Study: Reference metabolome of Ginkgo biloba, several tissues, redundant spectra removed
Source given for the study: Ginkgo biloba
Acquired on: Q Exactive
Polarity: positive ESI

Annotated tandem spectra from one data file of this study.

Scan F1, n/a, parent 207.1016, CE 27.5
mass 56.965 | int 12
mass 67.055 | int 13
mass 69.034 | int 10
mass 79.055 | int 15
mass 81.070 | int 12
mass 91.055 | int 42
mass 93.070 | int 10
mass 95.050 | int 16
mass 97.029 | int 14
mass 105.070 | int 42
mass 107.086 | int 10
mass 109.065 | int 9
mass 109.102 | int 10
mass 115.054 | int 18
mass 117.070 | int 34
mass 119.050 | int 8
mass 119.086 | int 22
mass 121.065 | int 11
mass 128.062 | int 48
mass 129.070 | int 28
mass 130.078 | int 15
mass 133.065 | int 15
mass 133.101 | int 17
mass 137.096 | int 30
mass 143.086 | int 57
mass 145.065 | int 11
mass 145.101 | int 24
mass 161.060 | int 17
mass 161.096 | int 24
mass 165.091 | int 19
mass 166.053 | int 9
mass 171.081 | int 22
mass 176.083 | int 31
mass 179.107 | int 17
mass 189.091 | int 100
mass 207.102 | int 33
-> Composition C12H15O3+; not identified further.
Peaks:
  207.102 C12H15O3+ precursor
  189.091 C12H13O2+ loss of H2O
  179.107 C11H15O2+ loss of CO
  176.083 C11H12O2+•
  171.081 C12H11O+ loss of 2 H2O
  165.091 C10H13O2+ loss of C2H2O
  161.096 C11H13O+ loss of CH2O2
  161.060 C10H9O2+ loss of C2H6O
  145.101 C11H13+ loss of CH2O3
  145.065 C10H9O+ loss of C2H6O2
  143.086 C11H11+ loss of CH2O2 + H2O
  137.096 C9H13O+ loss of C3H2O2
  133.101 C10H13+ loss of C2H2O3
  133.065 C9H9O+ loss of C3H6O2
  130.078 C10H10+•
  129.070 C10H9+ loss of C2H6O3
  128.062 C10H8+•
  121.065 C8H9O+ loss of C4H6O2
  119.086 C9H11+ loss of C3H4O3
  119.050 C8H7O+ loss of C4H8O2
  117.070 C9H9+ loss of C3H6O3
  115.054 C9H7+ loss of C3H8O3
  109.102 C8H13+ loss of C4H2O3
  109.065 C7H9O+ loss of C5H6O2
  107.086 C8H11+
  105.070 C8H9+
  97.029 C5H5O2+
  95.050 C6H7O+
  93.070 C7H9+
  91.055 C7H7+
  81.070 C6H9+
  79.055 C6H7+
  69.034 C4H5O+
  67.055 C5H7+

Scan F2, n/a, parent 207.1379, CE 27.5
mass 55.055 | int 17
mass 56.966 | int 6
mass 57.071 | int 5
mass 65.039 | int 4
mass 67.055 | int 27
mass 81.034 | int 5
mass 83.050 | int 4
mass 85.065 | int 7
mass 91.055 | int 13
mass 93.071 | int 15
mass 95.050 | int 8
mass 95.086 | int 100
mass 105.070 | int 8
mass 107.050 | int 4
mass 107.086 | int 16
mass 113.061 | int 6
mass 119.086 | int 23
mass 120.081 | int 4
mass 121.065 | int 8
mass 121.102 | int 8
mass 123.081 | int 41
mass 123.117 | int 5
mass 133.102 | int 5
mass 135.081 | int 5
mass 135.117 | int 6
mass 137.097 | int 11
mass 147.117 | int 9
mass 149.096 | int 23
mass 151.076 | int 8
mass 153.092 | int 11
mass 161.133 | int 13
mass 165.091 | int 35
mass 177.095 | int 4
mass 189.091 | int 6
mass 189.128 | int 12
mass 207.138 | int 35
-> Composition C13H19O2+; not identified further.
Peaks:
  207.138 C13H19O2+ precursor
  189.128 C13H17O+ loss of H2O
  165.091 C10H13O2+ loss of C3H6
  161.133 C12H17+ loss of CH2O2
  153.092 C9H13O2+ loss of C4H6
  151.076 C9H11O2+ loss of C4H8
  149.096 C10H13O+ loss of C3H6O
  147.117 C11H15+ loss of C2H4O2
  137.097 C9H13O+ loss of C4H6O
  135.117 C10H15+ loss of C3H4O2
  135.081 C9H11O+ loss of C4H8O
  133.102 C10H13+ loss of C3H6O2
  123.117 C9H15+ loss of C4H4O2
  123.081 C8H11O+ loss of C5H8O
  121.102 C9H13+ loss of C4H6O2
  121.065 C8H9O+ loss of C5H10O
  119.086 C9H11+ loss of C4H8O2
  113.061 C6H9O2+ loss of C7H10
  107.086 C8H11+
  105.070 C8H9+
  95.086 C7H11+
  95.050 C6H7O+
  93.071 C7H9+
  91.055 C7H7+
  85.065 C5H9O+
  83.050 C5H7O+
  81.034 C5H5O+
  67.055 C5H7+
  65.039 C5H5+
  57.071 C4H9+
  55.055 C4H7+
Ranked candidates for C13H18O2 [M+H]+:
  4-Oxo-b-ionone, CC(=O)C=CC1=C(C)C(=O)CCC1(C)C, p=0.08
  3,5,5-trimethyl-4-[(E)-3-oxobut-1-enyl]cyclohex-2-en-1-one, CC(=O)C=CC1C(C)=CC(=O)CC1(C)C, p=0.05
  something else, p=0.87

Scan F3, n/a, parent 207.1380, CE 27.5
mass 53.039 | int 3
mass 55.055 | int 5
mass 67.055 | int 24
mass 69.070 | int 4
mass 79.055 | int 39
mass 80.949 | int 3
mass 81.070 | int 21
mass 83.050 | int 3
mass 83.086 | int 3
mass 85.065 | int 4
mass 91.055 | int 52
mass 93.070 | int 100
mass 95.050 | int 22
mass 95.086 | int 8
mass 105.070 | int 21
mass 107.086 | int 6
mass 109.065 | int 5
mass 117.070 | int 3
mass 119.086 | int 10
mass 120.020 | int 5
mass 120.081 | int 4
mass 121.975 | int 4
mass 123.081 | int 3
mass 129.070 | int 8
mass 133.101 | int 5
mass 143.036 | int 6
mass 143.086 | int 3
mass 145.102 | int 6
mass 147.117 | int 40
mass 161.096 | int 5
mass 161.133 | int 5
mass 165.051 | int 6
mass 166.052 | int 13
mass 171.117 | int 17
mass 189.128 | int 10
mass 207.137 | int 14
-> Composition C13H19O2+; not identified further.
Peaks:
  207.137 C13H19O2+ precursor
  189.128 C13H17O+ loss of H2O
  171.117 C13H15+ loss of 2 H2O
  161.133 C12H17+ loss of CH2O2
  161.096 C11H13O+ loss of C2H6O
  147.117 C11H15+ loss of C2H4O2
  145.102 C11H13+ loss of C2H6O2
  133.101 C10H13+ loss of C3H6O2
  129.070 C10H9+ loss of C3H10O2
  119.086 C9H11+ loss of C4H8O2
  109.065 C7H9O+ loss of C6H10O
  107.086 C8H11+
  105.070 C8H9+
  95.086 C7H11+
  95.050 C6H7O+
  93.070 C7H9+
  91.055 C7H7+
  85.065 C5H9O+
  81.070 C6H9+
  79.055 C6H7+
  69.070 C5H9+
  67.055 C5H7+
  55.055 C4H7+

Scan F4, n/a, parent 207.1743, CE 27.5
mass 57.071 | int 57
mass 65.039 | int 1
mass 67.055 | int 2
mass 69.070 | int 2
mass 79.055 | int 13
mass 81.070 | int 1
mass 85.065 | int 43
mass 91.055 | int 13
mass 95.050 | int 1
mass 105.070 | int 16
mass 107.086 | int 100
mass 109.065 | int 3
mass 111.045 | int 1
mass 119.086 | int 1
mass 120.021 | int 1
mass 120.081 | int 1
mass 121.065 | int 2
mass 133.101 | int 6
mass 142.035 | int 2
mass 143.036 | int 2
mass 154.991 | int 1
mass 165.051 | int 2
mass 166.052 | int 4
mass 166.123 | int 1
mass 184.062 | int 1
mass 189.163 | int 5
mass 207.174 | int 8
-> Composition C14H23O+; not identified further.
Peaks:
  207.174 C14H23O+ precursor
  189.163 C14H21+ loss of H2O
  133.101 C10H13+ loss of C4H10O
  107.086 C8H11+
  105.070 C8H9+
  91.055 C7H7+
  85.065 C5H9O+
  79.055 C6H7+
  57.071 C4H9+

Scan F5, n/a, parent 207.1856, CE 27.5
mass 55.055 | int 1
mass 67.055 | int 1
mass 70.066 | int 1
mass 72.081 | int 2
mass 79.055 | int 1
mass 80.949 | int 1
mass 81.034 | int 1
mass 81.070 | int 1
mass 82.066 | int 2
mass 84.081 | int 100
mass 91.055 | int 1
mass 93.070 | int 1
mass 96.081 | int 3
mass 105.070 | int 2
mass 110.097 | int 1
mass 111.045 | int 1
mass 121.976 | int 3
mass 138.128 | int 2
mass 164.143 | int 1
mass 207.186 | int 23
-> C13H23N2+; most likely C13H22N2 as [M+H]+. No structure assigned.
Peaks:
  207.186 C13H23N2+ precursor
  84.081 C5H10N+

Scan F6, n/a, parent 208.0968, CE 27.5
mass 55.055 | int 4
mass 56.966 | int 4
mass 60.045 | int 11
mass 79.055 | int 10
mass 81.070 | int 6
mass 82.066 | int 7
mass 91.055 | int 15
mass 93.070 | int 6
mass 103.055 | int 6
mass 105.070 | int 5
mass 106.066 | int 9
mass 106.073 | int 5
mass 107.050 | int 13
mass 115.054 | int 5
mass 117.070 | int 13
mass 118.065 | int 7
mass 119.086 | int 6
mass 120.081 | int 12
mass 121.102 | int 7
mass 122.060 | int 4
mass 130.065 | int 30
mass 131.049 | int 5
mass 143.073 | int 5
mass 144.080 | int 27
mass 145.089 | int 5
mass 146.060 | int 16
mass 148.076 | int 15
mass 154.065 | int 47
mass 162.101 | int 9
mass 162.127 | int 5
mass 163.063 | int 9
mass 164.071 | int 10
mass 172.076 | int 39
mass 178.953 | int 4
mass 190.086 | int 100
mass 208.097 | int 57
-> Composition C11H14NO3+; not identified further.
Peaks:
  208.097 C11H14NO3+ precursor
  190.086 C11H12NO2+ loss of H2O
  172.076 C11H10NO+ loss of 2 H2O
  164.071 C9H10NO2+ loss of C2H4O
  154.065 C11H8N+ loss of 3 H2O
  148.076 C9H10NO+ loss of C2H4O2
  146.060 C9H8NO+ loss of C2H6O2
  144.080 C10H10N+ loss of CH2O2 + H2O
  131.049 C9H7O+ loss of C2H7NO2
  130.065 C9H8N+ loss of C2H6O3
  121.102 C9H13+ loss of C2HNO3
  120.081 C8H10N+ loss of C3H4O3
  119.086 C9H11+ loss of C2H3NO3
  118.065 C8H8N+ loss of C3H6O3
  117.070 C9H9+ loss of C2H5NO3
  115.054 C9H7+ loss of C2H7NO3
  107.050 C7H7O+
  106.066 C7H8N+
  105.070 C8H9+
  103.055 C8H7+
  93.070 C7H9+
  91.055 C7H7+
  82.066 C5H8N+
  81.070 C6H9+
  79.055 C6H7+
  60.045 C2H6NO+
Ranked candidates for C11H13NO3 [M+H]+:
  N-acetylphenylalanine, CC(=O)NC(Cc1ccccc1)C(=O)O, p=0.17
  something else, p=0.83

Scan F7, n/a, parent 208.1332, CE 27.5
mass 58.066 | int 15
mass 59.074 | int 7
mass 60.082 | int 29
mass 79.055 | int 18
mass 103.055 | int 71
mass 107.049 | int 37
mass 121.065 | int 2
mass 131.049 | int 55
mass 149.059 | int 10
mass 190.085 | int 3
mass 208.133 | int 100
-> Level 3: C12H17NO2 | [M+H]+ | Phenylalanine betaine or isomer | C[N+](C)(C)C(Cc1ccccc1)C(=O)[O-]. Class: Organic acids and derivatives > Carboxylic acids and derivatives.
Peaks:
  208.133 C12H18NO2+ precursor
  131.049 C9H7O+ loss of C3H11NO
  107.049 C7H7O+
  103.055 C8H7+
  79.055 C6H7+
  60.082 C3H10N+
  58.066 C3H8N+

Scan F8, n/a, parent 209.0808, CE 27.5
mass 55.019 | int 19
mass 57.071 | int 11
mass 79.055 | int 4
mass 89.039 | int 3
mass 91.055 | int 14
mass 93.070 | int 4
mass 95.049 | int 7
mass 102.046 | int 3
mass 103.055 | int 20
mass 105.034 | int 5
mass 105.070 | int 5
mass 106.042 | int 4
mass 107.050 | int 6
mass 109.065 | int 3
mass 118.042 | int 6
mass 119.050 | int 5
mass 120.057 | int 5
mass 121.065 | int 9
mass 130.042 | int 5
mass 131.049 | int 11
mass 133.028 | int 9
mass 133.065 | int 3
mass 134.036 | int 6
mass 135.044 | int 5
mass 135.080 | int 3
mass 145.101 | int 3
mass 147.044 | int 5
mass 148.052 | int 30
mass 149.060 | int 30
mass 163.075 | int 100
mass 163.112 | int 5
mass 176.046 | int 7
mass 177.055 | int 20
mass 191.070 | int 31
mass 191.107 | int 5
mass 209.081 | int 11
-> C11H12O4, [M+H]+: 3,4-Dimethoxycinnamic acid or an isomer (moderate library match). C(=O)(O)C=Cc1ccc(OC)c(OC)c1 Could also be 6-hydroxy-8-methoxy-3-methyl-3,4-dihydroisocoumarin (COc1cc(O)cc2c1C(=O)OC(C)C2). Compound class: Cinnamic acids and derivatives.
Peaks:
  209.081 C11H13O4+ precursor
  191.070 C11H11O3+ loss of H2O
  163.075 C10H11O2+ loss of CH2O2
  149.060 C9H9O2+ loss of C2H4O2
  148.052 C9H8O2+•
  147.044 C9H7O2+ loss of C2H6O2
  135.044 C8H7O2+ loss of C3H6O2
  133.065 C9H9O+ loss of C2H4O3
  133.028 C8H5O2+ loss of C3H8O2
  131.049 C9H7O+ loss of C2H6O3
  121.065 C8H9O+ loss of C3H4O3
  119.050 C8H7O+ loss of C3H6O3
  105.034 C7H5O+
  103.055 C8H7+
  95.049 C6H7O+
  91.055 C7H7+
  89.039 C7H5+
  79.055 C6H7+

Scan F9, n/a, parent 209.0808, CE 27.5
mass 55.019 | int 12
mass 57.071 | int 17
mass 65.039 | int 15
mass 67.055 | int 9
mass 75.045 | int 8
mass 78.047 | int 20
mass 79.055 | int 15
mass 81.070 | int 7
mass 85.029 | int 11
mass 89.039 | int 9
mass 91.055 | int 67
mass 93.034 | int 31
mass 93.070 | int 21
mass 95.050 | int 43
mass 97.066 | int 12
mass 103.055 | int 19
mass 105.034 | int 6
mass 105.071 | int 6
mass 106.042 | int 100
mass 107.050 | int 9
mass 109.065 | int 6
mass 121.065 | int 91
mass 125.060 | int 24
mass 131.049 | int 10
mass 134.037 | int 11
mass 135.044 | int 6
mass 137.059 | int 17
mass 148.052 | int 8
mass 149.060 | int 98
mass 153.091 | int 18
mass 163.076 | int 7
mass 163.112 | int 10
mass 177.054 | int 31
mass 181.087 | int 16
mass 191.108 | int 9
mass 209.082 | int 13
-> Composition C11H13O4+; not identified further.
Peaks:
  209.082 C11H13O4+ precursor
  181.087 C10H13O3+ loss of CO
  177.054 C10H9O3+ loss of CH4O
  163.076 C10H11O2+ loss of CH2O2
  153.091 C9H13O2+ loss of C2O2
  149.060 C9H9O2+ loss of C2H4O2
  137.059 C8H9O2+ loss of C3H4O2
  135.044 C8H7O2+ loss of C3H6O2
  134.037 C8H6O2+•
  131.049 C9H7O+ loss of C2H6O3
  125.060 C7H9O2+ loss of C4H4O2
  121.065 C8H9O+ loss of C3H4O3
  109.065 C7H9O+
  107.050 C7H7O+
  106.042 C7H6O+•
  105.071 C8H9+
  105.034 C7H5O+
  103.055 C8H7+
  97.066 C6H9O+
  95.050 C6H7O+
  93.070 C7H9+
  93.034 C6H5O+
  91.055 C7H7+
  89.039 C7H5+
  85.029 C4H5O2+
  81.070 C6H9+
  79.055 C6H7+
  78.047 C6H6+•
  75.045 C3H7O2+
  67.055 C5H7+
  65.039 C5H5+
  57.071 C4H9+
  55.019 C3H3O+

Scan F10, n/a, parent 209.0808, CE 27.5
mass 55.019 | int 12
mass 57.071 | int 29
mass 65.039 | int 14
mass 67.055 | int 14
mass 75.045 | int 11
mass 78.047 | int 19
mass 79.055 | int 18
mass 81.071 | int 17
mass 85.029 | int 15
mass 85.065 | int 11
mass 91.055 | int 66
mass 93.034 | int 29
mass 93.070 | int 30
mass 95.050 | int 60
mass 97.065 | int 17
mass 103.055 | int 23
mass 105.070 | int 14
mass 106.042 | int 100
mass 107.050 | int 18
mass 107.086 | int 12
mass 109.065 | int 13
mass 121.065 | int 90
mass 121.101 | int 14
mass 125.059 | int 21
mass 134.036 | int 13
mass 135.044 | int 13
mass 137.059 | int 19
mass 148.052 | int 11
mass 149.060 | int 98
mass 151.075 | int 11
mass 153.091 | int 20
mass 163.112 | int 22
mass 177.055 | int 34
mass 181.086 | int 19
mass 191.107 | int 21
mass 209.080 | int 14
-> Composition C11H13O4+; not identified further.
Peaks:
  209.080 C11H13O4+ precursor
  181.086 C10H13O3+ loss of CO
  177.055 C10H9O3+ loss of CH4O
  153.091 C9H13O2+ loss of C2O2
  151.075 C9H11O2+ loss of C2H2O2
  149.060 C9H9O2+ loss of C2H4O2
  148.052 C9H8O2+•
  137.059 C8H9O2+ loss of C3H4O2
  135.044 C8H7O2+ loss of C3H6O2
  134.036 C8H6O2+•
  125.059 C7H9O2+ loss of C4H4O2
  121.101 C9H13+ loss of C2O4
  121.065 C8H9O+ loss of C3H4O3
  109.065 C7H9O+
  107.086 C8H11+
  107.050 C7H7O+
  106.042 C7H6O+•
  105.070 C8H9+
  103.055 C8H7+
  97.065 C6H9O+
  95.050 C6H7O+
  93.070 C7H9+
  93.034 C6H5O+
  91.055 C7H7+
  85.065 C5H9O+
  85.029 C4H5O2+
  81.071 C6H9+
  79.055 C6H7+
  78.047 C6H6+•
  75.045 C3H7O2+
  67.055 C5H7+
  65.039 C5H5+
  57.071 C4H9+
  55.019 C3H3O+

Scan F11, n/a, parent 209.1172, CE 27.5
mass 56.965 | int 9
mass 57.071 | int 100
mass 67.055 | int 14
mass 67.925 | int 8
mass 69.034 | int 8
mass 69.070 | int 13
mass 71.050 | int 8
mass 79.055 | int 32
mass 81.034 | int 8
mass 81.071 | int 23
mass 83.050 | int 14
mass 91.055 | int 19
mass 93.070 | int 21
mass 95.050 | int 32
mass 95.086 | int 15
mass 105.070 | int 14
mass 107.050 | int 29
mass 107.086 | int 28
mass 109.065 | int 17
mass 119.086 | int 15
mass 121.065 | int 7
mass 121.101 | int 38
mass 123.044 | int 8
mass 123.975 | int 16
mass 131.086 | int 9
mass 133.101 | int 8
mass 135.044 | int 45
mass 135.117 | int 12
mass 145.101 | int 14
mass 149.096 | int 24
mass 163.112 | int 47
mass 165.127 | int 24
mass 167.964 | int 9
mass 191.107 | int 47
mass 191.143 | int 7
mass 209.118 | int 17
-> Composition C12H17O3+; not identified further.
Peaks:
  209.118 C12H17O3+ precursor
  191.107 C12H15O2+ loss of H2O
  165.127 C11H17O+ loss of CO2
  163.112 C11H15O+ loss of CH2O2
  149.096 C10H13O+ loss of C2H4O2
  145.101 C11H13+ loss of CH2O2 + H2O
  135.117 C10H15+ loss of C2H2O3
  135.044 C8H7O2+ loss of C4H10O
  133.101 C10H13+ loss of C2H4O3
  131.086 C10H11+ loss of C2H6O3
  123.044 C7H7O2+ loss of C5H10O
  121.101 C9H13+ loss of C3H4O3
  121.065 C8H9O+ loss of C4H8O2
  119.086 C9H11+ loss of C3H6O3
  109.065 C7H9O+
  107.086 C8H11+
  107.050 C7H7O+
  105.070 C8H9+
  95.086 C7H11+
  95.050 C6H7O+
  93.070 C7H9+
  91.055 C7H7+
  83.050 C5H7O+
  81.071 C6H9+
  81.034 C5H5O+
  79.055 C6H7+
  71.050 C4H7O+
  69.070 C5H9+
  69.034 C4H5O+
  67.055 C5H7+
  57.071 C4H9+

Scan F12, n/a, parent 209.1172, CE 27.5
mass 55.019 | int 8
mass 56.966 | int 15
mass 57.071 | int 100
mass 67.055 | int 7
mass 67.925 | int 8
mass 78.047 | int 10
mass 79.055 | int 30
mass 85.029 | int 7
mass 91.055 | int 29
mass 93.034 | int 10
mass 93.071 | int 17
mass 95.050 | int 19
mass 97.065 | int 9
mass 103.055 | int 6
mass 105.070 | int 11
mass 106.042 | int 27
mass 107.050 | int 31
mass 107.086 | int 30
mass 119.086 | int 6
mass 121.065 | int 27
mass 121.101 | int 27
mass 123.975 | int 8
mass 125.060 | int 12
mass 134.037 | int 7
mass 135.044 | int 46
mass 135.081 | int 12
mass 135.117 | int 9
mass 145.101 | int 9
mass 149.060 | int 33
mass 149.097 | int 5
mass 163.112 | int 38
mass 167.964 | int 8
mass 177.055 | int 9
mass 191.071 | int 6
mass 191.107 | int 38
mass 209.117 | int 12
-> Composition C12H17O3+; not identified further.
Peaks:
  209.117 C12H17O3+ precursor
  191.107 C12H15O2+ loss of H2O
  163.112 C11H15O+ loss of CH2O2
  149.097 C10H13O+ loss of C2H4O2
  149.060 C9H9O2+ loss of C3H8O
  145.101 C11H13+ loss of CH2O2 + H2O
  135.117 C10H15+ loss of C2H2O3
  135.081 C9H11O+ loss of C3H6O2
  135.044 C8H7O2+ loss of C4H10O
  125.060 C7H9O2+ loss of C5H8O
  121.101 C9H13+ loss of C3H4O3
  121.065 C8H9O+ loss of C4H8O2
  119.086 C9H11+ loss of C3H6O3
  107.086 C8H11+
  107.050 C7H7O+
  106.042 C7H6O+•
  105.070 C8H9+
  103.055 C8H7+
  97.065 C6H9O+
  95.050 C6H7O+
  93.071 C7H9+
  93.034 C6H5O+
  91.055 C7H7+
  85.029 C4H5O2+
  79.055 C6H7+
  67.055 C5H7+
  57.071 C4H9+
  55.019 C3H3O+

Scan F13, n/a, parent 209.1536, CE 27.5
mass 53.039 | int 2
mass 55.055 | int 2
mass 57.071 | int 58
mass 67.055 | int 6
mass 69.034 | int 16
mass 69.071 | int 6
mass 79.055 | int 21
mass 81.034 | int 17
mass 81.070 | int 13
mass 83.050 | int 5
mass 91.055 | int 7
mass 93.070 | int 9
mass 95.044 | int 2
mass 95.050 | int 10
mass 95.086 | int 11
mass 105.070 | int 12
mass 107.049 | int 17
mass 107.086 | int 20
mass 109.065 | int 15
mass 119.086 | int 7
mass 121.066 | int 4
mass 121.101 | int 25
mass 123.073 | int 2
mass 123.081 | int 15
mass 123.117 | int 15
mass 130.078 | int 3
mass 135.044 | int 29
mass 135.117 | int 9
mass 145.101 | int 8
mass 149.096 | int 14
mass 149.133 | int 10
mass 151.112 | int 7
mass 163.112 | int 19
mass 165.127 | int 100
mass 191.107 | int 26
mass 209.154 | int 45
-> Composition C13H21O2+; not identified further.
Peaks:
  209.154 C13H21O2+ precursor
  165.127 C11H17O+ loss of C2H4O
  163.112 C11H15O+ loss of C2H6O
  151.112 C10H15O+ loss of C3H6O
  149.133 C11H17+ loss of C2H4O2
  149.096 C10H13O+ loss of C3H8O
  145.101 C11H13+ loss of C2H8O2
  135.117 C10H15+ loss of C3H6O2
  123.117 C9H15+ loss of C4H6O2
  123.081 C8H11O+ loss of C5H10O
  121.101 C9H13+ loss of C4H8O2
  121.066 C8H9O+ loss of C5H12O
  119.086 C9H11+ loss of C4H10O2
  109.065 C7H9O+
  107.086 C8H11+
  107.049 C7H7O+
  105.070 C8H9+
  95.086 C7H11+
  95.050 C6H7O+
  93.070 C7H9+
  91.055 C7H7+
  83.050 C5H7O+
  81.070 C6H9+
  81.034 C5H5O+
  79.055 C6H7+
  69.071 C5H9+
  69.034 C4H5O+
  67.055 C5H7+
  57.071 C4H9+

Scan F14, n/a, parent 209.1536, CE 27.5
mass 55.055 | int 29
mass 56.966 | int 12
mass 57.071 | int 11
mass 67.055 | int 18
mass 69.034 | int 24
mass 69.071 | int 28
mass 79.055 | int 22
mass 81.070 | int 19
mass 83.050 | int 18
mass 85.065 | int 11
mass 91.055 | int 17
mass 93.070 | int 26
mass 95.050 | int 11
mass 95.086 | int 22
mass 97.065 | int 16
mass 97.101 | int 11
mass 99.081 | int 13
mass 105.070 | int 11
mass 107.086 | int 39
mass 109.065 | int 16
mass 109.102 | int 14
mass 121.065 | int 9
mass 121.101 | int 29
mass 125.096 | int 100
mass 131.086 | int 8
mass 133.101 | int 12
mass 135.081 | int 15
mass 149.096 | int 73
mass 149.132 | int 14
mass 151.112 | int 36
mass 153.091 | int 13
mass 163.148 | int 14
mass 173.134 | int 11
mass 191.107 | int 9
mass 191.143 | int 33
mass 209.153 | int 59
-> Composition C13H21O2+; not identified further.
Peaks:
  209.153 C13H21O2+ precursor
  191.143 C13H19O+ loss of H2O
  173.134 C13H17+ loss of 2 H2O
  163.148 C12H19+ loss of CH2O2
  153.091 C9H13O2+ loss of C4H8
  151.112 C10H15O+ loss of C3H6O
  149.132 C11H17+ loss of C2H4O2
  149.096 C10H13O+ loss of C3H8O
  135.081 C9H11O+ loss of C4H10O
  133.101 C10H13+ loss of C3H8O2
  131.086 C10H11+ loss of C3H10O2
  125.096 C8H13O+ loss of C5H8O
  121.101 C9H13+ loss of C4H8O2
  121.065 C8H9O+ loss of C5H12O
  109.102 C8H13+
  109.065 C7H9O+
  107.086 C8H11+
  105.070 C8H9+
  99.081 C6H11O+
  97.101 C7H13+
  97.065 C6H9O+
  95.086 C7H11+
  95.050 C6H7O+
  93.070 C7H9+
  91.055 C7H7+
  85.065 C5H9O+
  83.050 C5H7O+
  81.070 C6H9+
  79.055 C6H7+
  69.071 C5H9+
  69.034 C4H5O+
  67.055 C5H7+
  57.071 C4H9+
  55.055 C4H7+

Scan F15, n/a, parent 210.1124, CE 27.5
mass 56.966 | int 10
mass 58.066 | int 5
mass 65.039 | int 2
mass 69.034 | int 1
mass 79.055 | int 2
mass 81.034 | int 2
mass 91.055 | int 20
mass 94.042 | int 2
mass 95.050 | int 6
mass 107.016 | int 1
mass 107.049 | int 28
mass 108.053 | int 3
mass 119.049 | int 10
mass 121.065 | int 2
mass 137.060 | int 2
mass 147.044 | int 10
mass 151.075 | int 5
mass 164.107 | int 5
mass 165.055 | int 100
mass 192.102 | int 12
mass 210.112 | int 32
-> Composition C11H16NO3+; not identified further.
Peaks:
  210.112 C11H16NO3+ precursor
  192.102 C11H14NO2+ loss of H2O
  165.055 C9H9O3+ loss of C2H7N
  164.107 C10H14NO+ loss of CH2O2
  151.075 C9H11O2+ loss of C2H5NO
  147.044 C9H7O2+ loss of C2H9NO
  119.049 C8H7O+ loss of C3H9NO2
  107.049 C7H7O+
  95.050 C6H7O+
  91.055 C7H7+
  58.066 C3H8N+

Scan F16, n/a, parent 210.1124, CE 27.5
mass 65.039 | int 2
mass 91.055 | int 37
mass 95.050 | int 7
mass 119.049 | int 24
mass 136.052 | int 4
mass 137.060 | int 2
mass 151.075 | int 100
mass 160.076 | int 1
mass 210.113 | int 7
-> C11H15NO3, [M+H]+, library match (level 2). SMILES COc1cc(CCNC(C)=O)ccc1O.
Peaks:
  210.113 C11H16NO3+ precursor
  151.075 C9H11O2+ (piece *CCc1ccc(O)c(OC)c1)
  137.060 C8H9O2+ (piece *Cc1ccc(O)c(OC)c1)
  119.049 C8H7O+ loss of C3H9NO2
  95.050 C6H7O+
  91.055 C7H7+ benzyl/tropylium

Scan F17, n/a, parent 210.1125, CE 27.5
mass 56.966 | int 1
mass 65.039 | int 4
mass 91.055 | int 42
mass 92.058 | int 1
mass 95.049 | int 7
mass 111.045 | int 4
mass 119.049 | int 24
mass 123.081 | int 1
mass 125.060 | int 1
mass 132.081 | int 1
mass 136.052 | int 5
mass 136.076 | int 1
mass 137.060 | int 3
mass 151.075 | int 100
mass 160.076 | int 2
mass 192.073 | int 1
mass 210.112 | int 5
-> [M+H]+ of C11H15NO3; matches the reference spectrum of c1c(CCNC(C)=O)ccc(O)c1OC.
Peaks:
  210.112 C11H16NO3+ precursor
  151.075 C9H11O2+ (piece *CCc1ccc(O)c(OC)c1)
  137.060 C8H9O2+ (piece *Cc1ccc(O)c(OC)c1)
  119.049 C8H7O+ loss of C3H9NO2
  95.049 C6H7O+
  91.055 C7H7+ benzyl/tropylium

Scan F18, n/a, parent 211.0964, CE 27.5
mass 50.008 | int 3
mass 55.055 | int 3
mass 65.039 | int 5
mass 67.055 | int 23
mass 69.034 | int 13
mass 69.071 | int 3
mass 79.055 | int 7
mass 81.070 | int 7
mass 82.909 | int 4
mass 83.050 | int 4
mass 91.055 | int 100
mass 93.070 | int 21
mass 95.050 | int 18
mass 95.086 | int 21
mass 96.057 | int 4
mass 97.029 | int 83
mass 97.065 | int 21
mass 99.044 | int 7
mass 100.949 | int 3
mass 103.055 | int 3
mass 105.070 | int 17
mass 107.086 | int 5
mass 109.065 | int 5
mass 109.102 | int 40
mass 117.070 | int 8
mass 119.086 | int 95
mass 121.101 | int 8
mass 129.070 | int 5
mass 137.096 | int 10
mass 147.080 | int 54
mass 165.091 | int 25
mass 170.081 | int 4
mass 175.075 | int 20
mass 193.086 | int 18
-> C11H15O4+; most likely C11H14O4 as [M+H]+. No structure assigned.
Peaks:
  193.086 C11H13O3+ loss of H2O
  175.075 C11H11O2+ loss of 2 H2O
  165.091 C10H13O2+ loss of CH2O2
  147.080 C10H11O+ loss of CH2O2 + H2O
  137.096 C9H13O+ loss of C2H2O3
  129.070 C10H9+ loss of CH6O4
  121.101 C9H13+ loss of C2H2O4
  119.086 C9H11+ loss of C2H4O4
  117.070 C9H9+ loss of C2H6O4
  109.102 C8H13+
  109.065 C7H9O+
  107.086 C8H11+
  105.070 C8H9+
  99.044 C5H7O2+
  97.065 C6H9O+
  97.029 C5H5O2+
  95.086 C7H11+
  95.050 C6H7O+
  93.070 C7H9+
  91.055 C7H7+
  81.070 C6H9+
  79.055 C6H7+
  69.034 C4H5O+
  67.055 C5H7+
  65.039 C5H5+
